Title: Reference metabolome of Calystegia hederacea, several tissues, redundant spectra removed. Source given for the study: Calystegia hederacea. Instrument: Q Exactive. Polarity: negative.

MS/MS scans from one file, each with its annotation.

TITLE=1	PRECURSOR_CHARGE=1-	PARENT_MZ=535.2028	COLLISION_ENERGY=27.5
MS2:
59.0138  100% C2H3O2-
61.9883  8%
71.0138  50% C3H3O2-
73.0294  30% C3H5O2-
85.0295  14% C4H5O2-
89.0244  46% C3H5O3-
96.9600  17%
99.0087  78% C4H3O3-
101.0243  23% C4H5O3-
113.0244  21% C5H5O3-
119.0350  7% C4H7O4-
131.0349  13% C5H7O4-
149.0454  43% C5H9O5-
161.0454  13% C6H9O5-
191.0560  48% C7H11O6-
203.0558  16% C8H11O6-
233.0660  8%
491.2101  14%
ID: The ion is C23H35O14-.

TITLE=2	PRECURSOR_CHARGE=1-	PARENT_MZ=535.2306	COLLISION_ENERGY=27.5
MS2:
59.0137  11% C2H3O2-
61.9883  8%
78.9590  31% O3P-
97.0657  6% C6H9O-
125.0972  9% C8H13O-
137.0968  5% C9H13O-
152.9957  39% C3H6O5P-
163.1129  11% C11H15O-
171.0060  5% C3H8O6P-
185.1181  9% C10H17O3-
191.1439  7% C13H19O-
207.1019  4%
209.1182  35% C12H17O3-
245.0428  5%
245.1908  12% C17H25O-
289.1804  44%
307.1913  44% C18H27O4-
535.2303  100% precursor
ID: The ion is C24H40O11P-. Likely class: Glycerophospholipids.

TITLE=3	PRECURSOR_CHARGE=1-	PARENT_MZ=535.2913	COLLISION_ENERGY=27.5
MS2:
59.0138  100% C2H3O2-
71.0138  5% C3H3O2-
73.0295  1%
85.0295  3%
89.0244  1%
101.0245  3%
113.0244  2%
161.0455  2%
173.0457  1%
191.0559  1%
313.2170  2%
493.2791  2%
ID: Ion formula probably C29H43O9-.

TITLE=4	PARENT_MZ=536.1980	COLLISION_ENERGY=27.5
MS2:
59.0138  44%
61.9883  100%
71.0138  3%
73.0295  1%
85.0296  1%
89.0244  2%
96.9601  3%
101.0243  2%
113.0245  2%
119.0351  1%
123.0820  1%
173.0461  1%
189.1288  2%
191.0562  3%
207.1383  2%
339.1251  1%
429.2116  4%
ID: Not annotated.

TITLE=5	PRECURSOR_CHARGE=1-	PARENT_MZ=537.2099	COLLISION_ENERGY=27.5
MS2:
59.0137  65% C2H3O2-
71.0137  42% C3H3O2-
73.0294  20% C3H5O2-
85.0294  14% C4H5O2-
88.9880  24% C2HO4-
89.0244  69% C3H5O3-
99.0088  77% C4H3O3-
101.0244  19% C4H5O3-
113.0243  34% C5H5O3-
131.0349  19% C5H7O4-
149.0454  100% C5H9O5-
161.0454  18% C6H9O5-
191.0559  50% C7H11O6-
233.0662  53%
293.0876  30% C11H17O9-
311.0983  10% C11H19O10-
447.0938  18%
537.2097  14% precursor
ID: Likely formula C24H38O11 ([M+Cl]-, ion C24H38ClO11-).
Candidates for C24H38O11 [M+Cl]-, with the chance of each: CC(=O)C=CC1=C(C)CC(OC2OC(COC3OCC(O)(CO)C3O)C(O)C(O)C2O)CC1(C)C, p=0.38; 3-Oxo-alpha-ionol 9-[apiosyl-(1->6)-glucoside], CC1=CC(=O)CC(C)(C)C1C=CC(C)OC1OC(COC2OCC(O)(CO)C2O)C(O)C(O)C1O, p=0.07; something else, p=0.55

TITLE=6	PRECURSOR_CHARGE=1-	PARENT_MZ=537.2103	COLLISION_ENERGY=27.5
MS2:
59.0137  93% C2H3O2-
71.0138  45% C3H3O2-
73.0294  23% C3H5O2-
85.0295  17% C4H5O2-
88.9880  19% C2HO4-
89.0244  78% C3H5O3-
95.0140  7% C5H3O2-
99.0087  67% C4H3O3-
101.0244  20% C4H5O3-
113.0245  35% C5H5O3-
131.0352  14% C5H7O4-
149.0455  100% C5H9O5-
161.0456  21% C6H9O5-
191.0560  48% C7H11O6-
227.1290  12% C12H19O4-
233.0664  44% C9H13O7-
293.0874  33%
311.0981  11% C11H19O10-
ID: Likely formula C24H38O11 ([M+Cl]-, ion C24H38ClO11-).
Candidates for C24H38O11 [M+Cl]-, with the chance of each: CC(=O)C=CC1=C(C)CC(OC2OC(COC3OCC(O)(CO)C3O)C(O)C(O)C2O)CC1(C)C, p=0.38; 3-Oxo-alpha-ionol 9-[apiosyl-(1->6)-glucoside], CC1=CC(=O)CC(C)(C)C1C=CC(C)OC1OC(COC2OCC(O)(CO)C2O)C(O)C(O)C1O, p=0.07; something else, p=0.55

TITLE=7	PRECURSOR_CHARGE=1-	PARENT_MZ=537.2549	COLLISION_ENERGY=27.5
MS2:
59.0138  34% C2H3O2-
71.0138  29% C3H3O2-
73.0295  8% C3H5O2-
85.0294  9% C4H5O2-
87.0087  28% C3H3O3-
89.0244  26% C3H5O3-
101.0244  18% C4H5O3-
113.0244  19% C5H5O3-
119.0349  10% C4H7O4-
161.0453  7% C6H9O5-
179.0559  11% C6H11O6-
183.1388  13% C11H19O2-
195.1389  13% C12H19O2-
213.1494  100% C12H21O3-
227.1651  9% C13H23O3-
255.1599  10% C14H23O4-
323.0979  14%
341.1085  56%
ID: Likely formula C24H42O13 ([M-H]-, ion C24H41O13-).

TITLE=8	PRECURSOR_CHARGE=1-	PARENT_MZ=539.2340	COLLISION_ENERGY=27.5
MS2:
59.0137  100% C2H3O2-
71.0137  39% C3H3O2-
73.0294  20% C3H5O2-
83.0139  8% C4H3O2-
85.0294  23% C4H5O2-
89.0244  15% C3H5O3-
99.0087  14% C4H3O3-
101.0243  34% C4H5O3-
113.0244  24% C5H5O3-
149.0454  10% C5H9O5-
161.0452  11% C6H9O5-
191.0560  8% C7H11O6-
321.1909  12%
335.2078  6% C16H31O7-
453.2336  19%
479.2495  71%
495.2444  47% C22H39O12- loss of CO2
497.2599  45%
ID: Likely formula C23H40O14 ([M-H]-, ion C23H39O14-).

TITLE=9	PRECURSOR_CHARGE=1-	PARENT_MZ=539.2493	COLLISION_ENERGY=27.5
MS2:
59.0138  100% C2H3O2-
71.0138  23% C3H3O2-
73.0294  19% C3H5O2-
83.0137  6% C4H3O2-
85.0294  6% C4H5O2-
87.0088  2% C3H3O3-
89.0243  12% C3H5O3-
101.0244  21% C4H5O3-
113.0244  17% C5H5O3-
119.0350  4% C4H7O4-
149.0455  3%
151.0766  11%
152.0844  16%
161.0457  9% C6H9O5-
435.2385  17% C24H35O7-
453.2503  8% C24H37O8- loss of C3H2O3
495.2604  11% C26H39O9- loss of CO2
496.2651  2%
ID: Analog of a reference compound (C=C1C(OC2OC(CO)C(O)C(O)C2O)CC2C(C)(C)C(O)CCC2(C)C1CCC(C)=CCOC(=O)CC(=O)O); mass difference -30.0470, -C2H6. Ion C27H39O11-, neutral C27H40O11. The formula is firmer than the structure.

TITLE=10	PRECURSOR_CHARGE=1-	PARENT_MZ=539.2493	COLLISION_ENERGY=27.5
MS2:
59.0138  100% C2H3O2-
71.0138  25% C3H3O2-
73.0295  11% C3H5O2-
85.0294  7% C4H5O2-
89.0244  13% C3H5O3-
101.0244  15% C4H5O3-
113.0244  18% C5H5O3-
136.0524  3%
151.0761  8% C9H11O2-
152.0844  18% C9H12O2-•
161.0451  5% C6H9O5-
203.1078  3%
217.1226  4%
291.1948  3%
435.2383  68%
436.2403  5%
453.2482  25%
495.2597  17% C26H39O9- loss of CO2
ID: Likely formula C27H40O11 ([M-H]-, ion C27H39O11-). Likely class: Prenol lipids.

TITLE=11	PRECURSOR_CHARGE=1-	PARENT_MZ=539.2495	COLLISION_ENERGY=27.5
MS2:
59.0137  100% C2H3O2-
71.0138  30% C3H3O2-
73.0294  12% C3H5O2-
85.0294  9% C4H5O2-
89.0245  14% C3H5O3-
95.0139  5% C5H3O2-
101.0243  14% C4H5O3-
113.0244  22% C5H5O3-
151.0762  13% C9H11O2-
152.0843  11% C9H12O2-•
161.0451  4%
191.0556  4%
291.1962  6%
417.2281  4%
435.2379  65%
436.2397  5%
453.2483  24%
495.2599  22% C26H39O9- loss of CO2
ID: Likely formula C27H40O11 ([M-H]-, ion C27H39O11-). Likely class: Prenol lipids.

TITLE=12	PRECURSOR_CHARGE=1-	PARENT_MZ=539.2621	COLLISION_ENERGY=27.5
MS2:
59.0137  6% C2H3O2-
61.9881  4%
78.9590  20% O3P-
99.0815  4% C6H11O-
113.0972  3%
129.0919  4% C7H13O2-
152.9958  19% C3H6O5P-
171.1024  9% C9H15O3-
181.1231  5% C11H17O2-
193.1231  3%
197.1177  8%
199.1331  5%
211.1337  18% C12H19O3-
245.0415  5%
293.2120  15% C18H29O3-
311.2225  81% C18H31O4-
312.2258  4%
539.2620  100% precursor
ID: Likely formula C24H45O11P ([M-H]-, ion C24H44O11P-). Likely class: Glycerophospholipids.

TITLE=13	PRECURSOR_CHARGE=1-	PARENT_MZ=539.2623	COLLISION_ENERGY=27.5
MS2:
59.0138  10% C2H3O2-
61.9881  4%
78.9590  18% O3P-
99.0815  4% C6H11O-
113.0970  3% C7H13O-
129.0923  5% C7H13O2-
152.9958  20% C3H6O5P-
169.1231  4% C10H17O2-
171.0061  4% C3H8O6P-
181.1238  5% C11H17O2-
197.1181  14% C11H17O3-
199.1339  8% C11H19O3-
211.1337  20% C12H19O3-
245.0426  4%
293.2120  17% C18H29O3-
311.2226  80% C18H31O4-
312.2252  5%
539.2618  100% precursor
ID: Likely formula C24H45O11P ([M-H]-, ion C24H44O11P-).

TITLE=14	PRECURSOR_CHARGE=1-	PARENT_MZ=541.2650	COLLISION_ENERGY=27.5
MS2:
59.0138  100% C2H3O2-
61.9882  3%
71.0138  10% C3H3O2-
73.0294  5% C3H5O2-
83.0139  2% C4H3O2-
85.0295  4% C4H5O2-
89.0245  7% C3H5O3-
93.0347  2%
101.0244  9% C4H5O3-
113.0241  6% C5H5O3-
117.0708  8%
161.0452  2% C6H9O5-
173.0450  3%
191.0557  3%
287.1648  6%
437.2544  3% C24H37O7-
455.2652  6% C24H39O8- loss of C3H2O3
523.2545  11%
ID: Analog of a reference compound (C=C1C(OC2OC(CO)C(O)C(O)C2O)CC2C(C)(C)C(O)CCC2(C)C1CCC(C)=CCOC(=O)CC(=O)O); mass difference -28.0313, -C2H4. Formula C27H42O11, [M-H]-. The formula is firmer than the structure.

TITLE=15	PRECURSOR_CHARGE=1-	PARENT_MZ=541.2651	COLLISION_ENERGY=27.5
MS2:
59.0137  100% C2H3O2-
61.9882  3%
71.0138  12% C3H3O2-
73.0294  6% C3H5O2-
85.0295  4% C4H5O2-
89.0243  7% C3H5O3-
101.0243  7% C4H5O3-
113.0242  6% C5H5O3-
117.0707  5%
119.0348  3% C4H7O4-
161.0454  3% C6H9O5-
191.0554  2%
287.1647  5%
305.1751  3%
437.2521  4%
455.2643  8%
497.2751  3%
523.2538  9%
ID: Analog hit: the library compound | C=C1C(OC2OC(CO)C(O)C(O)C2O)CC2C(C)(C)C(O)CCC2(C)C1CCC(C)=CCOC(=O)CC(=O)O | [M-H]- | delta -28.0313 | -C2H4. Ion C27H41O11-, neutral C27H42O11. The scaffold is a hypothesis.

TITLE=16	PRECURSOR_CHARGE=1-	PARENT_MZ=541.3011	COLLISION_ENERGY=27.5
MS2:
59.0137  100% C2H3O2-
71.0138  43% C3H3O2-
72.9930  2%
73.0294  28% C3H5O2-
83.0138  9% C4H3O2-
85.0294  9% C4H5O2-
89.0244  18% C3H5O3-
95.0137  3%
101.0244  32% C4H5O3-
113.0244  27% C5H5O3-
119.0349  8% C4H7O4-
131.0349  3%
143.0348  4% C6H7O4-
149.0454  3%
161.0455  9% C6H9O5-
179.0558  5% C6H11O6-
319.2274  4%
481.2805  3%
ID: Likely formula C28H46O10 ([M-H]-, ion C28H45O10-).

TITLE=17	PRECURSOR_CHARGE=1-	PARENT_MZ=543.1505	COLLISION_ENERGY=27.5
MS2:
59.0137  14% C2H3O2-
63.0240  7% C5H3-
65.0032  8% C4HO-
83.0138  8% C4H3O2-
107.0138  18%
124.0166  5%
125.0244  12% C6H5O3-
151.0036  73%
152.0114  15% C7H4O4-•
178.9984  100%
215.0710  20% C13H11O3-
217.0866  5% C13H13O3-
271.0609  8%
353.0661  14%
361.0717  5% C21H13O6-
379.0816  8%
397.0921  18%
543.1503  64% precursor
ID: Likely formula C27H28O12 ([M-H]-, ion C27H27O12-).

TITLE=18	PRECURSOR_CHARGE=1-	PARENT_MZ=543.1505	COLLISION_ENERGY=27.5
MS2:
63.0239  7% C5H3-
65.0031  7% C4HO-
83.0138  7% C4H3O2-
107.0138  16%
125.0244  11% C6H5O3-
151.0036  67%
152.0114  11% C7H4O4-•
153.0194  4% C7H5O4-
169.0142  4% C7H5O5-
178.9984  100%
215.0709  20%
217.0865  4%
271.0610  8% C15H11O5-
300.0273  4%
353.0662  12%
379.0827  5% C21H15O7-
397.0922  21%
543.1501  65% precursor
ID: Likely formula C27H28O12 ([M-H]-, ion C27H27O12-).

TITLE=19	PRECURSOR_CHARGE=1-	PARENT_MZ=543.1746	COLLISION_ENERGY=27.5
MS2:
71.0138  7% C3H3O2-
78.9590  6%
78.9859  4% CH3O2S-
79.9573  8%
80.9651  53% HO3S-
94.9808  12% CH3O3S-
96.9601  4% HO4S-
122.9757  5% C2H3O4S-
125.0244  4% C6H5O3-
134.9758  4% C3H3O4S-
148.9912  6% C4H5O4S-
152.9861  5% C3H5O5S-
164.9860  11% C4H5O5S-
206.9961  3%
209.1180  4% C12H17O3-
225.0073  20% C6H9O7S-
525.1635  7%
543.1747  100% precursor
ID: Likely formula C21H36O14S ([M-H]-, ion C21H35O14S-).

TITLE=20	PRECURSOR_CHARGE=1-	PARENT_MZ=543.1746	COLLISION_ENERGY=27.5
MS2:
61.9882  6%
71.0137  5% C3H3O2-
78.9859  4% CH3O2S-
79.9573  8%
80.9651  46% HO3S-
94.9808  11% CH3O3S-
96.9601  5% HO4S-
101.0242  3% C4H5O3-
106.9808  3% C2H3O3S-
122.9758  4% C2H3O4S-
125.0245  3% C6H5O3-
134.9758  3% C3H3O4S-
148.9912  5% C4H5O4S-
152.9861  5% C3H5O5S-
164.9862  9% C4H5O5S-
206.9963  3%
225.0070  18%
543.1746  100% precursor
ID: The ion is C21H35O14S-.

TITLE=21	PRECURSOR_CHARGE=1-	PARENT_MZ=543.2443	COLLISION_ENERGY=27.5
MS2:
59.0137  73% C2H3O2-
71.0138  50% C3H3O2-
73.0294  34% C3H5O2-
85.0295  6% C4H5O2-
89.0244  66% C3H5O3-
97.0295  3%
99.0087  100% C4H3O3-
101.0244  13% C4H5O3-
113.0244  13% C5H5O3-
125.0244  7% C6H5O3-
131.0350  21% C5H7O4-
143.0348  6% C6H7O4-
149.0454  75% C5H9O5-
155.0348  6% C7H7O4-
161.0454  5% C6H9O5-
191.0559  40% C7H11O6-
203.0560  22% C8H11O6-
233.0663  8% C9H13O7-
ID: The ion is C26H39O12-.

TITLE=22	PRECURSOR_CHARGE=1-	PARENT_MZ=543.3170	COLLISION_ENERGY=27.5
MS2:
59.0137  100% C2H3O2-
71.0138  16% C3H3O2-
73.0294  4% C3H5O2-
83.0138  2% C4H3O2-
85.0295  7% C4H5O2-
89.0244  8%
101.0244  8% C4H5O3-
107.0137  2%
113.0244  17% C5H5O3-
119.0349  3%
151.0035  8%
152.0115  3%
161.0454  8% C6H9O5-
178.9984  10%
353.0661  13%
397.0921  3%
483.2957  18%
501.3063  8%
ID: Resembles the [M+HCOO]- spectrum of Darutoside (CC1(C(O)CO)C=C2CCC3C(C)(C)C(OC4OC(CO)C(O)C(O)C4O)CCC3(C)C2CC1, m/z 529.3018); the precursor differs by +CH2. Formula C27H46O8, [M+HCOO]-. Treat the relationship as a lead only.

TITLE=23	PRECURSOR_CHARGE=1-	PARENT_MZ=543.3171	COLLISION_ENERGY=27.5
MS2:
59.0137  100% C2H3O2-
71.0138  17% C3H3O2-
73.0294  4% C3H5O2-
85.0295  7% C4H5O2-
87.0451  3% C4H7O2-
89.0244  8%
101.0244  8% C4H5O3-
113.0244  17% C5H5O3-
119.0350  3%
151.0036  8%
152.0115  2%
161.0454  8% C6H9O5-
178.9984  10%
353.0661  14%
379.0818  2%
397.0929  2%
483.2958  18%
501.3065  7%
ID: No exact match. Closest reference: Darutoside, CC1(C(O)CO)C=C2CCC3C(C)(C)C(OC4OC(CO)C(O)C(O)C4O)CCC3(C)C2CC1 ([M+HCOO]- 529.3018), shifted by +14.0157 (+CH2). Formula C27H46O8, [M+HCOO]-. The formula is firmer than the structure.

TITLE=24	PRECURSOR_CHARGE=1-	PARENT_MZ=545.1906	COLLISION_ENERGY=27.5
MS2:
71.0137  4% C3H3O2-
78.9859  5% CH3O2S-
79.9573  8%
80.9651  47% HO3S-
85.0295  3% C4H5O2-
94.9808  11% CH3O3S-
96.9601  5% HO4S-
106.9807  3% C2H3O3S-
122.9757  4% C2H3O4S-
134.9758  3% C3H3O4S-
148.9913  4% C4H5O4S-
152.9862  5% C3H5O5S-
164.9861  9% C4H5O5S-
201.1133  2% C10H17O4-
225.0071  20% C6H9O7S-
501.1640  13%
527.1797  2%
545.1903  100% precursor
ID: Likely formula C21H38O14S ([M-H]-, ion C21H37O14S-).

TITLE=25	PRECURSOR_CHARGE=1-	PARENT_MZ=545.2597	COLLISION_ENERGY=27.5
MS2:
59.0138  100% C2H3O2-
71.0138  43% C3H3O2-
73.0294  24% C3H5O2-
85.0295  15% C4H5O2-
89.0244  28% C3H5O3-
93.0345  8% C6H5O-
99.0088  54% C4H3O3-
101.0244  21% C4H5O3-
113.0244  21% C5H5O3-
131.0349  8% C5H7O4-
149.0455  21% C5H9O5-
161.0457  10% C6H9O5-
173.0454  13% C7H9O5-
191.0561  43% C7H11O6-
203.0560  8% C8H11O6-
209.1545  11% C13H21O2-
503.2493  26% C24H39O11- loss of C2H2O
545.2607  75% precursor
ID: Likely formula C26H42O12 ([M-H]-, ion C26H41O12-).
Candidates for C26H42O12 [M-H]-, with the chance of each: CC(=O)OCC1OC(OC(C)CCC2C(C)=CC(=O)CC2(C)C)C(OC2OCC(O)(CO)C2O)C(O)C1O (in silico), p=0.09; CC(=O)OC1C(OC(C)CCC2C(C)=CC(=O)CC2(C)C)OC(COC2OCC(O)(CO)C2O)C(O)C1O (in silico), p=0.04; something else, p=0.87

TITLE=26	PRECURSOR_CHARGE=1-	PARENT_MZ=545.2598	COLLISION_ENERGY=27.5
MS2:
57.0345  5% C3H5O-
59.0138  100% C2H3O2-
71.0138  38% C3H3O2-
73.0294  17% C3H5O2-
83.0138  6% C4H3O2-
85.0294  19% C4H5O2-
89.0244  15% C3H5O3-
99.0088  15% C4H3O3-
101.0244  29% C4H5O3-
113.0244  18% C5H5O3-
161.0455  12% C6H9O5-
191.0558  6% C7H11O6-
209.1545  11% C13H21O2-
353.1964  6%
371.2068  17%
413.2178  8% C21H33O8-
503.2494  48% C24H39O11- loss of C2H2O
545.2597  89% precursor
ID: Likely formula C26H42O12 ([M-H]-, ion C26H41O12-).
Candidates for C26H42O12 [M-H]-, with the chance of each: CC(=O)OCC1OC(OC(C)CCC2C(C)=CC(=O)CC2(C)C)C(OC2OCC(O)(CO)C2O)C(O)C1O (in silico), p=0.09; CC(=O)OC1C(OC(C)CCC2C(C)=CC(=O)CC2(C)C)OC(COC2OCC(O)(CO)C2O)C(O)C1O (in silico), p=0.04; something else, p=0.87

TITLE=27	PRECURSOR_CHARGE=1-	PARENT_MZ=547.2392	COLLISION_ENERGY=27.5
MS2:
59.0138  23% C2H3O2-
71.0138  12% C3H3O2-
87.0088  5% C3H3O3-
89.0244  14% C3H5O3-
96.9600  5%
101.0245  9% C4H5O3-
107.0502  7% C7H7O-
113.0246  6% C5H5O3-
119.0350  6% C4H7O4-
135.0663  9% C5H11O4-
161.0972  14% C11H13O-
187.1127  13% C13H15O-
189.0920  9% C12H13O2-
205.1232  7% C13H17O2-
207.1027  5% C12H15O3-
249.1132  8% C14H17O4-
297.1185  9%
547.2390  100% precursor
ID: The ion is C25H39O13-.

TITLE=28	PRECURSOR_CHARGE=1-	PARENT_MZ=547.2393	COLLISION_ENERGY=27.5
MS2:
59.0138  34% C2H3O2-
71.0138  14% C3H3O2-
87.0087  5% C3H3O3-
89.0244  18% C3H5O3-
101.0244  10% C4H5O3-
107.0501  7% C7H7O-
113.0244  7% C5H5O3-
119.0348  7% C4H7O4-
135.0664  7% C5H11O4-
161.0970  12% C11H13O-
161.1336  5% C12H17-
187.1126  14% C13H15O-
189.0919  9% C12H13O2-
205.1233  7% C13H17O2-
207.1022  5% C12H15O3-
249.1133  8% C14H17O4-
297.1188  8% C11H21O9-
547.2384  100% precursor
ID: The ion is C25H39O13-.

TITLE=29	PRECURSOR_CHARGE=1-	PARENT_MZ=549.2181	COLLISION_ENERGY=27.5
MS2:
59.0137  100% C2H3O2-
71.0138  43% C3H3O2-
73.0295  27% C3H5O2-
85.0295  12% C4H5O2-
89.0244  42% C3H5O3-
96.9600  9%
99.0087  92% C4H3O3-
101.0243  24% C4H5O3-
113.0244  19% C5H5O3-
119.0347  7% C4H7O4-
131.0347  12% C5H7O4-
149.0453  37% C5H9O5-
161.0458  9% C6H9O5-
191.0558  43% C7H11O6-
203.0560  17% C8H11O6-
233.0662  8%
463.2180  12%
505.2281  49%
ID: Likely formula C24H38O14 ([M-H]-, ion C24H37O14-).
